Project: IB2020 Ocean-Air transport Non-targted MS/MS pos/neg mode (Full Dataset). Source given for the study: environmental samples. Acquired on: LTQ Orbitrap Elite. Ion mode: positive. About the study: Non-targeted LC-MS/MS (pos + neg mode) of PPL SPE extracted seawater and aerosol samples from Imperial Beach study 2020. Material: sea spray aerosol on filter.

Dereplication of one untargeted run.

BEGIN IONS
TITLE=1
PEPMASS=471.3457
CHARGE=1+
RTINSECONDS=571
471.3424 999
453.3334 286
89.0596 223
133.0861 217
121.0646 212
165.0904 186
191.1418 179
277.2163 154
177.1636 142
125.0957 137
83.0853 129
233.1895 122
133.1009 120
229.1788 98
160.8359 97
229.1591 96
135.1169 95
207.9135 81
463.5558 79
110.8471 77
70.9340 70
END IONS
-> Peaks explained: 453.3334 C30H45O3+, 191.1418 C13H19O+, 165.0904 C10H13O2+, 121.0646 C8H9O+. C30H47O4+; most likely C30H46O4 as [M+H]+. No structure assigned. Class: Prenol lipids. Confidence 0.91.
Structure candidates for C30H46O4 [M+H]+, most likely first: enoxolone, CC1(C(=O)O)CCC2(C)CCC3(C)C(=CC(=O)C4C5(C)CCC(O)C(C)(C)C5CCC43C)C2C1 0.30 | Lantic acid, CC1CCC2(C(=O)O)CCC3(C)C(=CCC4C56CCC(O)(OC5)C(C)(C)C6CCC43C)C2C1C 0.06 | Koetjapic acid, C=C(C)C1CCC2(C)C(CC=C3C4CC(C)(C(=O)O)CCC4(C)CCC32C)C1(C)CCC(=O)O 0.05 | C=C(C)C1CCC2(C(=O)O)CCC3(C)C(CCC4C(C)(CCC(=O)O)C(C(=C)C)CCC43C)C12 0.05 | Gypsogenin, CC1(C)CCC2(C(=O)O)CCC3(C)C(=CCC4C5(C)CCC(O)C(C)(C=O)C5CCC43C)C2C1 0.03 | something else 0.51

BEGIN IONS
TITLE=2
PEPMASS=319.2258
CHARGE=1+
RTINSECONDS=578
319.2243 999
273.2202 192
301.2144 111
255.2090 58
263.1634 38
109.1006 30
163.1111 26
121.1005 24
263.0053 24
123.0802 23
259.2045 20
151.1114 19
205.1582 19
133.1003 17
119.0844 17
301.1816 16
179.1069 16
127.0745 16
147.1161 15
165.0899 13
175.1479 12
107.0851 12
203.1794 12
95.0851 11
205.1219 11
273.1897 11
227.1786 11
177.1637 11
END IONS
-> Assigned ions: 301.2144 C20H29O2+, 273.2202 C19H29O+. Ion formula C20H31O3+; adduct and structure open. Confidence 1.00.

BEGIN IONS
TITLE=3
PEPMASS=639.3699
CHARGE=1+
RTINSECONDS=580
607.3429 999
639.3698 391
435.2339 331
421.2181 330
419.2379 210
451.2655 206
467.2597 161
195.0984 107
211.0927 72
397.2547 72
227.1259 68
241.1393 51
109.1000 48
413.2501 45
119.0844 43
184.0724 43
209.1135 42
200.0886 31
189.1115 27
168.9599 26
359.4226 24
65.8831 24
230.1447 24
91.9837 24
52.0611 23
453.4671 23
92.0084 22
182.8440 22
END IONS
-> Main product ions: 607.3429 C31H52NaO10+, 435.2339 C22H36NaO7+, 421.2181 C21H34NaO7+. C32H56NaO11+; most likely C32H56O11 as [M+Na]+. No structure assigned. Confidence 0.94.

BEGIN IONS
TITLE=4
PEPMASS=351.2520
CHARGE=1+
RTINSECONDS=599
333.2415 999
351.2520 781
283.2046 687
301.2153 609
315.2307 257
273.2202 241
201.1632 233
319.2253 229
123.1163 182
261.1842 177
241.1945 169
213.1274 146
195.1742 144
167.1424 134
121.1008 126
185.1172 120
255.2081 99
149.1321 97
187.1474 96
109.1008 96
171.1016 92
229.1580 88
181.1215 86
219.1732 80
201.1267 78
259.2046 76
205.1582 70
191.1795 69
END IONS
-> Peaks explained: 333.2415 C21H33O3+, 283.2046 C20H27O+. Ion formula C21H35O4+; adduct and structure open. Confidence 1.00.

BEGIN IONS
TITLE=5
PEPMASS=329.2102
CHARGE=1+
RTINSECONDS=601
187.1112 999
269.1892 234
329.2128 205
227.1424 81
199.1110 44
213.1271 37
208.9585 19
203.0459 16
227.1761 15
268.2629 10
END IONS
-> Fragments: 269.1892 C19H25O+, 227.1424 C16H19O+, 199.1110 C14H15O+, 187.1112 C13H15O+. Ion formula C21H29O3+; adduct and structure open. Confidence 1.00.
